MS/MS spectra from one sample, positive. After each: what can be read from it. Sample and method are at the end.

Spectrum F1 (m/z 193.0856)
193.0859/100.0% precursor
175.0755/2.7% C11H11O2+ (loss of H2O)
161.0598/3.4% C10H9O2+ (loss of CH4O)
158.9965/1.5%
151.0755/5.8% C9H11O2+ (loss of C2H2O)
150.0676/7.3% C9H10O2+•
147.0804/2.3% C10H11O+ (loss of CH2O2)
147.0441/1.5%
137.0597/4.0% C8H9O2+ (loss of C3H4O)
135.0440/6.2% C8H7O2+ (loss of C3H6O)
133.0648/9.2% C9H9O+ (loss of C2H4O2)
121.0648/8.7% C8H9O+ (loss of C3H4O2)
119.0491/4.9% C8H7O+ (loss of C3H6O2)
115.0542/3.2% C9H7+ (loss of C2H6O3)
105.0699/10.5% C8H9+ (loss of C3H4O3)
105.0335/3.7% C7H5O+ (loss of C4H8O2)
95.0491/2.1% C6H7O+ (loss of C5H6O2)
91.0542/5.9% C7H7+
ID: The ion is C11H13O3+. Estimated probability 1.00. RT 106 s.

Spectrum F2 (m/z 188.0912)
188.0918/15.0% precursor
128.0706/6.7% C6H10NO2+ (loss of C2H4O2)
126.0550/6.6% C6H8NO2+ (loss of C2H6O2)
87.0442/7.4% C4H7O2+
85.0479/4.7%
85.0286/13.6% C4H5O2+
84.0446/100.0% C4H6NO+
61.0288/7.5% C2H5O2+
ID: The ion is C8H14NO4+. Estimated probability 1.00. RT 113 s.
Ranked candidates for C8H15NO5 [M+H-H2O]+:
- 2-(Acetylamino)-2,6-Dideoxy-Alpha-Galactopyranose, CC(=O)NC1C(O)OC(C)C(O)C1O (0.44)
- N-(3,4,5-trihydroxy-6-methyloxan-2-yl)acetamide, CC(=O)NC1OC(C)C(O)C(O)C1O (0.05)
- something else (0.51)

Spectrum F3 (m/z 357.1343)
297.1111/8.1% C18H17O4+ (loss of C2H4O2)
284.1041/4.1%
178.0580/11.9%
177.0546/100.0% C10H9O3+
161.0597/5.6% C10H9O2+
148.0473/5.3%
147.0440/42.9%
145.0284/25.1% C9H5O2+
137.0596/14.4% C8H9O2+
ID: The ion is C20H21O6+. Estimated probability 1.00. RT 124 s.

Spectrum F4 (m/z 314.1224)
297.1146/5.6%
296.1123/21.2% C14H18NO6+ (loss of H2O)
265.0891/4.5%
264.0862/21.3% C13H14NO5+ (loss of CH6O2)
246.0756/8.7% C13H12NO4+ (loss of CH8O3)
197.0445/5.6% C9H9O5+
174.0761/8.7% C7H12NO4+
142.0499/14.1% C6H8NO3+
137.0597/9.4% C8H9O2+
124.0393/23.4% C6H6NO2+
114.0550/24.6% C5H8NO2+
107.0491/16.1% C7H7O+
106.0367/6.7%
105.0336/100.0% C7H5O+
97.0284/18.6% C5H5O2+
96.0444/40.9% C5H6NO+
84.0446/6.0% C4H6NO+
68.0498/21.5% C4H6N+
ID: C14H20NO7+; most likely C14H19NO7 as [M+H]+. No structure assigned. Estimated probability 0.78. RT 126 s.

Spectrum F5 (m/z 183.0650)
183.0652/18.6% precursor
155.0702/24.9% C8H11O3+ (loss of CO)
140.0467/24.1% C7H8O3+•
124.0473/8.8%
123.0440/100.0% C7H7O2+ (loss of C2H4O2)
113.9636/5.9%
95.0491/54.6% C6H7O+ (loss of C3H4O3)
ID: Neutral formula C9H10O4 ([M+H]+); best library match Syringaldehyde, SMILES COc1cc(C=O)cc(OC)c1O. Isomers are not excluded. Class: Benzenoids > Phenols. RT 134 s.

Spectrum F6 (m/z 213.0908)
213.0910/100.0% precursor
198.0674/5.4%
195.0804/19.1% C14H11O+ (loss of H2O)
185.0960/18.1% C13H13O+ (loss of CO)
171.0804/3.8% C12H11O+ (loss of C2H2O)
170.0726/6.2%
167.0855/15.9% C13H11+ (loss of CH2O2)
165.0698/3.6% C13H9+ (loss of CH4O2)
157.1011/9.6% C12H13+ (loss of C2O2)
157.0648/6.5% C11H9O+ (loss of C3H4O)
152.0617/3.7%
137.0596/26.2% C8H9O2+ (loss of C6H4)
129.0699/3.5% C10H9+ (loss of C4H4O2)
120.0524/8.7%
119.0491/86.1% C8H7O+ (loss of C6H6O)
107.0491/15.5% C7H7O+
95.0492/7.8% C6H7O+
91.0542/20.5% C7H7+
ID: The ion is C14H13O2+. Estimated probability 1.00. RT 138 s.

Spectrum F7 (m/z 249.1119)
249.1119/100.0% precursor
231.1017/7.5% C14H15O3+ (loss of H2O)
226.0455/8.9%
204.0779/9.6% C12H12O3+•
197.0121/6.1%
189.0907/10.3% C12H13O2+ (loss of C2H4O2)
187.0753/18.5% C12H11O2+ (loss of C2H6O2)
171.0802/4.7% C12H11O+ (loss of C2H6O3)
161.0961/7.2% C11H13O+ (loss of C3H4O3)
159.0805/23.0% C11H11O+ (loss of C3H6O3)
157.0648/5.2% C11H9O+ (loss of C3H8O3)
147.0442/6.2%
145.0650/4.4% C10H9O+
131.0854/11.0% C10H11+
131.0491/11.7% C9H7O+
129.0701/8.0% C10H9+
107.0492/8.4% C7H7O+
105.0336/11.5% C7H5O+
ID: The ion is C14H17O4+. Estimated probability 1.00. RT 149 s.

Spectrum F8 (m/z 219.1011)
219.1016/100.0% precursor
215.0227/13.8%
201.0909/33.5% C13H13O2+ (loss of H2O)
197.0121/42.2%
191.1065/7.5% C12H15O2+ (loss of CO)
190.0943/13.4%
189.0910/90.8% C12H13O2+ (loss of CH2O)
186.0676/9.1%
185.1172/7.7%
175.0749/11.0% C11H11O2+ (loss of C2H4O)
174.0675/37.5% C11H10O2+•
169.0647/10.9% C12H9O+ (loss of CH6O2)
159.0806/25.6% C11H11O+ (loss of C2H4O2)
157.0649/14.4% C11H9O+ (loss of C2H6O2)
141.0698/13.0% C11H9+ (loss of C2H6O3)
131.0855/21.3% C10H11+ (loss of C3H4O3)
129.0699/11.0% C10H9+ (loss of C3H6O3)
105.0335/6.0% C7H5O+
ID: The ion is C13H15O3+. Estimated probability 1.00. RT 152 s.

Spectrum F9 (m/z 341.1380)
323.1275/27.3% C20H19O4+ (loss of H2O)
311.1262/10.4% C19H19O4+ (loss of CH2O)
292.1051/11.0%
291.1012/38.3% C19H15O3+ (loss of CH6O2)
279.1010/13.0% C18H15O3+ (loss of C2H6O2)
271.0953/20.7% C16H15O4+ (loss of C4H6O)
270.0884/23.2% C16H14O4+•
263.1065/13.7% C18H15O2+ (loss of C2H6O3)
217.0862/17.7% C13H13O3+
189.0910/16.9% C12H13O2+
187.0753/35.0% C12H11O2+
178.0581/10.5%
177.0545/10.7% C10H9O3+
175.0753/11.7% C11H11O2+
147.0441/9.0%
137.0597/74.8% C8H9O2+
132.0524/12.9%
131.0491/100.0% C9H7O+
ID: The ion is C20H21O5+. Estimated probability 1.00. RT 155 s.

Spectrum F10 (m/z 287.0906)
287.0895/100.0% precursor
185.0444/8.6%
168.0373/8.2%
167.0339/87.5% C8H7O4+
148.0473/6.6%
147.0440/68.5%
122.0600/13.6%
119.0491/5.7% C8H7O+
ID: Neutral formula C16H14O5 ([M+H]+); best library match Sakuranetin, SMILES COc1cc(O)c2c(c1)OC(c1ccc(O)cc1)CC2=O. Belongs to Flavonoids. RT 159 s.

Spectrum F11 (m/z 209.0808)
209.0808/70.4% precursor
191.0702/51.4% C11H11O3+ (loss of H2O)
181.0858/15.0%
178.0581/12.0%
177.0546/100.0% C10H9O3+ (loss of CH4O)
163.0755/11.8%
153.0547/13.5% C8H9O3+ (loss of C3H4O)
150.0651/10.7%
149.0598/60.8% C9H9O2+ (loss of C2H4O2)
145.0284/35.5% C9H5O2+ (loss of C2H8O2)
131.0492/19.9% C9H7O+ (loss of C2H6O3)
121.0648/40.6% C8H9O+ (loss of C3H4O3)
106.0412/9.6%
103.0542/21.2% C8H7+
93.0699/12.4% C7H9+
91.0543/10.1% C7H7+
84.9598/8.8%
55.0184/85.3% C3H3O+
ID: C11H12O4, [M+H]+: Sinapaldehyde or an isomer (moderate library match). O=CC=Cc1cc(OC)c(O)c(OC)c1. Belongs to Phenols. RT 161 s.

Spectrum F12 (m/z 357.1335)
357.1334/16.7% precursor
327.1223/14.6% C19H19O5+ (loss of CH2O)
309.1112/19.3% C19H17O4+ (loss of CH4O2)
307.0955/17.2% C19H15O4+ (loss of CH6O2)
294.0884/10.0%
277.0854/20.5% C18H13O3+ (loss of C2H8O3)
249.0909/12.9% C17H13O2+
215.0703/20.9% C13H11O3+
203.0701/50.8% C12H11O3+
177.0547/26.2% C10H9O3+
175.0754/19.1% C11H11O2+
162.0676/10.4% C10H10O2+•
161.0596/14.0% C10H9O2+
147.0440/14.9%
138.0631/9.9%
137.0597/100.0% C8H9O2+
125.0597/9.4% C7H9O2+
55.0183/12.1% C3H3O+
ID: The ion is C20H21O6+. Estimated probability 1.00. RT 162 s.
Ranked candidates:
- Balanophonin, COc1cc(C2Oc3c(OC)cc(C=CC=O)cc3C2CO)ccc1O as [M+H]+ (0.17)
- Erythro-Guaiacylglycerol-beta-coniferyl aldehyde ether, COc1cc(C(O)C(CO)Oc2ccc(C=CC=O)cc2OC)ccc1O as [M+H-H2O]+ (0.04)
- Pluviatilol, COc1cc(C2OCC3C(c4ccc5c(c4)OCO5)OCC23)ccc1O as [M+H]+ (0.03)
- something else (0.76)

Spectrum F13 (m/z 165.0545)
148.0474/11.6%
147.0441/100.0%
119.0492/19.3% C8H7O+ (loss of CH2O2)
ID: The ion is C9H9O3+. Likely class: Cinnamic acids and derivatives. Possibly formed in the source. Estimated probability 1.00. RT 163 s.

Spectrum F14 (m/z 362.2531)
309.2051/51.6% C18H29O4+ (loss of 2 H2O + NH3)
292.1981/22.5%
291.1948/100.0% C18H27O3+ (loss of H9NO3)
273.1845/36.8% C18H25O2+ (loss of H11NO4)
189.1121/22.0% C9H17O4+
173.1173/54.0% C9H17O3+
137.0960/67.8% C9H13O+
125.0960/27.8% C8H13O+
123.0804/21.6% C8H11O+
121.1011/24.0% C9H13+
109.1012/29.8% C8H13+
109.0648/24.0% C7H9O+
107.0855/28.4% C8H11+
97.0648/46.9% C6H9O+
93.0699/24.6% C7H9+
81.0700/53.0% C6H9+
69.0701/21.9% C5H9+
67.0545/22.8% C5H7+
ID: The ion is C18H36NO6+. Estimated probability 1.00. RT 179 s.

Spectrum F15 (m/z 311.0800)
311.0802/100.0% precursor
245.1032/18.2% C12H13N4O2+ (loss of H2O2S)
218.0231/12.6% C6H8N3O4S+ (loss of C6H7N)
157.0808/5.3%
157.0150/4.4%
156.0769/79.1% C6H10N3O2+
156.0114/69.1% C6H6NO2S+
155.0690/5.0%
154.0612/3.3% C6H8N3O2+
108.0444/34.4% C6H6NO+
92.0495/21.0% C6H6N+
ID: [M+H]+, C12H14N4O4S, COc1cc(NS(=O)(=O)c2ccc(N)cc2)nc(OC)n1, Sulfadimethoxine [level 2] The isomer Sulfadoxine (COc1ncnc(NS(=O)(=O)c2ccc(N)cc2)c1OC) fits about as well. (Benzenoids / Benzene and substituted derivatives). RT 185 s.

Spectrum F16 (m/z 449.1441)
288.0942/18.5%
287.0909/100.0% C16H15O5+
167.0339/44.1% C8H7O4+
147.0440/33.9%
ID: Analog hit: naringenin-7-O-glucoside | O=C1CC(c2ccc(O)cc2)Oc2cc(OC3OC(CO)C(O)C(O)C3O)cc(O)c21 | [M+H]+ | delta +14.0157 | +CH2. 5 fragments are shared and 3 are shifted. So [M+H]+ of C22H24O10. Reads as one more CH2 (methylated form or homolog). RT 196 s.

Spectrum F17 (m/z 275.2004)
275.2003/100.0% precursor
257.1899/7.1% C18H25O+ (loss of H2O)
161.1326/10.6% C12H17+
159.1171/10.1% C12H15+
149.0236/7.8%
147.1169/31.4% C11H15+
145.1013/11.0% C11H13+
133.1012/38.3% C10H13+
131.0856/8.5% C10H11+
131.0492/10.3% C9H7O+
119.0856/29.1% C9H11+
107.0856/8.1% C8H11+
107.0492/11.8% C7H7O+
105.0699/33.5% C8H9+
95.0855/9.8% C7H11+
93.0700/7.9% C7H9+
91.0543/17.1% C7H7+
81.0701/11.8% C6H9+
ID: The ion is C18H27O2+. Likely class: Fatty Acyls. Estimated probability 1.00. RT 200 s.

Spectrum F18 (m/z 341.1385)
341.1390/10.9% precursor
323.1274/28.0% C20H19O4+ (loss of H2O)
311.1273/11.1% C19H19O4+ (loss of CH2O)
292.1056/12.8%
291.1010/48.3% C19H15O3+ (loss of CH6O2)
279.1012/11.8% C18H15O3+ (loss of C2H6O2)
271.0956/35.5% C16H15O4+ (loss of C4H6O)
270.0883/32.8% C16H14O4+•
263.1064/16.5% C18H15O2+ (loss of C2H6O3)
239.0715/9.5% C15H11O3+
217.0861/15.1% C13H13O3+
189.0910/14.1% C12H13O2+
187.0754/38.3% C12H11O2+
178.0581/14.5%
177.0548/17.1% C10H9O3+
175.0754/21.1% C11H11O2+
151.0755/25.1% C9H11O2+
137.0597/100.0% C8H9O2+
ID: The ion is C20H21O5+. Estimated probability 1.00. RT 208 s.

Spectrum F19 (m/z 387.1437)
387.1437/25.1% precursor
357.1332/11.6% C20H21O6+ (loss of CH2O)
337.1065/9.3% C20H17O5+ (loss of CH6O2)
305.0802/6.2% C19H13O4+ (loss of C2H10O3)
203.0700/6.6% C12H11O3+
192.0737/11.5%
191.0702/88.8% C11H11O3+
181.0495/28.8% C9H9O4+
175.0753/5.4% C11H11O2+
173.0598/6.5% C11H9O2+
167.0703/31.4% C9H11O3+
163.0753/14.8% C10H11O2+
151.0390/51.6% C8H7O3+
138.0630/8.4%
137.0597/100.0% C8H9O2+
131.0492/20.1% C9H7O+
107.0492/11.3% C7H7O+
103.0542/6.1% C8H7+
ID: The ion is C21H23O7+. Estimated probability 1.00. RT 209 s.

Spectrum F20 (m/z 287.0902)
287.0910/100.0% precursor
185.0445/8.2%
168.0374/7.8%
167.0340/89.3% C8H7O4+
148.0475/6.4%
147.0441/64.0%
119.0491/5.0% C8H7O+
ID: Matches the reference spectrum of Sakuranetin. Formula C16H14O5, ion [M+H]+, structure COc1cc(O)c2c(c1)OC(c1ccc(O)cc1)CC2=O. Belongs to Phenylpropanoids and polyketides / Flavonoids. RT 211 s.

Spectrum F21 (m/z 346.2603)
275.2002/40.5% C18H27O2+ (loss of H9NO3)
195.1379/19.8%
189.1121/14.8% C9H17O4+
173.1174/100.0% C9H17O3+
155.1066/37.2% C9H15O2+
149.1325/10.9% C11H17+
137.0597/10.9% C8H9O2+
133.1012/14.9% C10H13+
125.0961/17.1% C8H13O+
119.0856/13.2% C9H11+
109.1012/40.5% C8H13+
107.0855/26.1% C8H11+
97.1012/13.4% C7H13+
95.0855/18.3% C7H11+
93.0699/15.8% C7H9+
81.0700/24.1% C6H9+
69.0702/10.6% C5H9+
67.0546/24.4% C5H7+
ID: C18H36NO5+; most likely C18H32O5 as [M+NH4]+. No structure assigned. Likely class: Fatty Acyls. Estimated probability 0.98. RT 213 s.

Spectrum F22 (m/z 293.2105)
293.2104/12.5% precursor
276.2035/12.5%
275.2001/57.6% C18H27O2+ (loss of H2O)
147.1168/15.9% C11H15+
145.1011/11.9% C11H13+
133.1012/20.3% C10H13+
131.0491/100.0% C9H7O+
119.0855/17.9% C9H11+
107.0855/33.0% C8H11+
107.0491/12.5% C7H7O+
105.0699/16.9% C8H9+
95.0855/17.7% C7H11+
93.0699/15.1% C7H9+
91.0542/12.9% C7H7+
81.0700/25.6% C6H9+
79.0544/13.7% C6H7+
69.0702/12.2% C5H9+
67.0546/14.9% C5H7+
ID: The ion is C18H29O3+. Estimated probability 1.00. RT 215 s.

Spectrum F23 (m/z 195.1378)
195.1377/30.6% precursor
177.1273/14.9% C12H17O+ (loss of H2O)
159.1168/22.9% C12H15+ (loss of 2 H2O)
149.1325/30.2% C11H17+ (loss of CH2O2)
135.1167/39.2% C10H15+ (loss of C2H4O2)
133.1011/37.9% C10H13+ (loss of C2H6O2)
131.0855/15.3% C10H11+ (loss of C2H8O2)
121.1011/14.1% C9H13+ (loss of C3H6O2)
117.0698/16.5% C9H9+ (loss of C3H10O2)
107.0855/30.8% C8H11+ (loss of C4H8O2)
95.0855/33.7% C7H11+
93.0699/64.6% C7H9+
91.0542/28.2% C7H7+
83.0856/17.6% C6H11+
81.0700/100.0% C6H9+
79.0544/28.8% C6H7+
69.0702/19.0% C5H9+
67.0546/63.7% C5H7+
ID: The ion is C12H19O2+. Estimated probability 1.00. RT 227 s.

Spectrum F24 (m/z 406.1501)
267.0859/6.8% C13H15O6+
250.0789/4.8%
249.0756/30.0% C13H13O5+
127.0389/12.7% C6H7O3+
123.0440/9.0% C7H7O2+
121.0284/8.3% C7H5O2+
109.0284/14.3% C6H5O2+
108.0444/4.4%
106.0368/8.3%
105.0335/100.0% C7H5O+
97.0284/9.3% C5H5O2+
81.0336/9.1% C5H5O+
69.0338/4.5% C4H5O+
ID: C20H24NO8+; most likely C20H20O8 as [M+NH4]+. No structure assigned. Estimated probability 0.98. RT 228 s.
Ranked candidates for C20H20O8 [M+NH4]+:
- O=C(OCC1OC(OC(=O)c2ccccc2)C(O)C(O)C1O)c1ccccc1 (in silico) (0.11)
- O=C(OCC1OC(O)C(O)C(OC(=O)c2ccccc2)C1O)c1ccccc1 (0.04)
- something else (0.85)

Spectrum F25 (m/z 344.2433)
291.1948/19.5% C18H27O3+ (loss of 2 H2O + NH3)
147.0442/27.4%
137.0597/48.6% C8H9O2+
133.1012/19.4% C10H13+
121.1012/21.7% C9H13+
119.0855/19.4% C9H11+
115.0753/25.6% C6H11O2+
107.0856/24.2% C8H11+
97.0648/100.0% C6H9O+
95.0856/28.5% C7H11+
95.0492/24.3% C6H7O+
93.0699/31.0% C7H9+
91.0543/17.7% C7H7+
81.0701/38.9% C6H9+
81.0337/20.8% C5H5O+
79.0544/27.5% C6H7+
69.0702/33.0% C5H9+
67.0546/26.5% C5H7+
ID: C18H34NO5+; most likely C18H30O5 as [M+NH4]+. No structure assigned. Estimated probability 0.96. RT 236 s.

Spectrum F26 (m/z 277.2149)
277.2159/100.0% precursor
149.1326/23.7% C11H17+
147.1169/18.4% C11H15+
135.1169/42.0% C10H15+
133.1011/21.5% C10H13+
121.1013/37.7% C9H13+
119.0855/19.1% C9H11+
111.0805/24.1% C7H11O+
111.0441/20.5% C6H7O2+
109.1013/17.1% C8H13+
107.0856/40.7% C8H11+
95.0855/32.4% C7H11+
95.0492/15.8% C6H7O+
93.0699/45.2% C7H9+
81.0701/38.3% C6H9+
79.0545/29.0% C6H7+
67.0546/27.0% C5H7+
55.0547/15.8% C4H7+
ID: The ion is C18H29O2+. Estimated probability 1.00. RT 241 s.

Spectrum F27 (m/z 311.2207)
293.2107/100.0% C18H29O3+ (loss of H2O)
275.2003/76.3% C18H27O2+ (loss of 2 H2O)
163.1119/36.0% C11H15O+
148.0475/31.7%
147.0441/28.8%
125.0961/28.3% C8H13O+
111.0806/27.6% C7H11O+
109.1013/28.8% C8H13+
107.0856/25.9% C8H11+
107.0492/28.3% C7H7O+
99.0806/32.6% C6H11O+
97.1012/28.6% C7H13+
95.0855/49.8% C7H11+
93.0699/30.4% C7H9+
83.0857/34.8% C6H11+
81.0701/44.3% C6H9+
71.0859/30.7% C5H11+
67.0546/37.8% C5H7+
ID: The ion is C18H31O4+. Estimated probability 1.00. RT 248 s.

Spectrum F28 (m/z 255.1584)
255.1584/9.0% precursor
196.1413/16.0%
195.1380/100.0% C12H19O2+ (loss of C2H4O2)
167.1431/7.4% C11H19O+ (loss of C3H4O3)
151.1482/12.2% C11H19+
149.1326/10.6% C11H17+
139.0754/12.4% C8H11O2+
137.0959/6.0% C9H13O+
109.1013/17.0% C8H13+
95.0856/5.5% C7H11+
57.0704/9.8% C4H9+
ID: The ion is C14H23O4+. Estimated probability 0.99. RT 249 s.

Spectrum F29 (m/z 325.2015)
290.1830/23.3%
289.1794/100.0% C18H25O3+ (loss of 2 H2O)
271.1692/21.3% C18H23O2+ (loss of 3 H2O)
261.1846/17.0% C17H25O2+ (loss of CH2O2 + H2O)
189.1120/26.4% C9H17O4+
163.0753/16.7% C10H11O2+
163.0390/22.5% C9H7O3+
153.0912/15.1% C9H13O2+
135.0803/18.9% C9H11O+
125.0961/42.6% C8H13O+
109.1012/16.5% C8H13+
107.0856/20.4% C8H11+
97.1012/38.6% C7H13+
83.0857/19.4% C6H11+
81.0701/15.6% C6H9+
79.0544/15.8% C6H7+
67.0546/14.8% C5H7+
55.0547/15.2% C4H7+
ID: C18H29O5+; most likely C18H28O5 as [M+H]+. No structure assigned. Estimated probability 0.83. RT 250 s.

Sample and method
Organism: Mus musculus
Acquired on: Q Exactive
Preparation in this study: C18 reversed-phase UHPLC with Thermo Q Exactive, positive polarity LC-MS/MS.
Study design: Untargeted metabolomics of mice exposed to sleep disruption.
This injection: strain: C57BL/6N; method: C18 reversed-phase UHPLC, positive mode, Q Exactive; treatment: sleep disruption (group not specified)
Data set: ONR MouseStudy
Tags: Sleep disruption
